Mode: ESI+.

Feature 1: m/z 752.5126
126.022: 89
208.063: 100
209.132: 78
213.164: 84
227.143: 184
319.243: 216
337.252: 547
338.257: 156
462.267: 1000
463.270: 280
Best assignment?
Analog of *OC1CCC2(C)C(C1)CC(O)C1C2CC(O)C2(C)C(C(C)CCC(=O)O)CCC12 with * = one 16:1 acyl chain; mass difference +107.0041, +C2H5NO2S. Likely C42H73NO8S, observed as [M+H]+. Treat the relationship as a lead only. RT = 8.4 min.
Assigned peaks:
  209.132 C16H17+
  213.164 C16H21+
  227.143 C16H19O+
  337.252 C24H33O+
  462.267 C26H40NO4S+

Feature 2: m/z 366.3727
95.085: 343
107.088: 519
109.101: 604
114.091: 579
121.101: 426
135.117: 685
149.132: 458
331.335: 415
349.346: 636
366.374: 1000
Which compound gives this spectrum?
Ion C24H48NO+, likely [M+H]+ of C24H47NO; structure open. Class: Fatty Acyls. RT = 8.7 min.
Assigned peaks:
  95.085 C7H11+
  109.101 C8H13+
  114.091 C6H12NO+
  121.101 C9H13+
  135.117 C10H15+
  149.132 C11H17+
  331.335 C24H43+ (H2O + NH3 lost)
  349.346 C24H45O+ (NH3 lost)
  366.374 C24H48NO+ precursor

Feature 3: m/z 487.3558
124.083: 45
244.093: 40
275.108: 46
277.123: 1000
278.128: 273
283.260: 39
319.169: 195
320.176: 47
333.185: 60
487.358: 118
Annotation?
Unassigned. RT = 8.6 min

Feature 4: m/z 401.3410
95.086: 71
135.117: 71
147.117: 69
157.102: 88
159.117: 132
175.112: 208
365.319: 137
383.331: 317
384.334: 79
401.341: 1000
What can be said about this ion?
Ion C27H45O2+, likely [M+H]+ of C27H44O2; structure open. Class: Steroids and steroid derivatives. RT = 7.9 min.
Assigned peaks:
  95.086 C7H11+
  135.117 C10H15+
  147.117 C11H15+
  159.117 C12H15+
  175.112 C12H15O+
  365.319 C27H41+ (2 H2O lost)
  383.331 C27H43O+ (H2O lost)
  401.341 C27H45O2+ precursor
Structure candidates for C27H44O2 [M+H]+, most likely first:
  7-Oxocholesterol, CC(C)CCCC(C)C1CCC2C3C(=O)C=C4CC(O)CCC4(C)C3CCC12C (0.30)
  CC(C)CCCC(C)C1CCC2C3C(C=O)=C4CC(O)CCC4(C)C3CCC12C (0.05)
  alfacalcidol, C=C1C(=CC=C2CCCC3(C)C2CCC3C(C)CCCC(C)C)CC(O)CC1O (0.05)
  not listed (0.60)

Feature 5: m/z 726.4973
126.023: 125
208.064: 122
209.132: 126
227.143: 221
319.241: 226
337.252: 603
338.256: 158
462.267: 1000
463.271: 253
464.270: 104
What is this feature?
No confident match or formula. RT = 8.3 min

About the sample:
Listed for the study as a whole: Alouatta sara, Amazona leucocephala, apteryx mantelli, Arapaima gigas
Instrument: maXis
Sample: method: Kinetex Polar C18, qTOF maXis, positive mode; extract: methanol, 6x diluted
Data set: FB-IIN-GNPS Bile acids animal extracts 88 pos
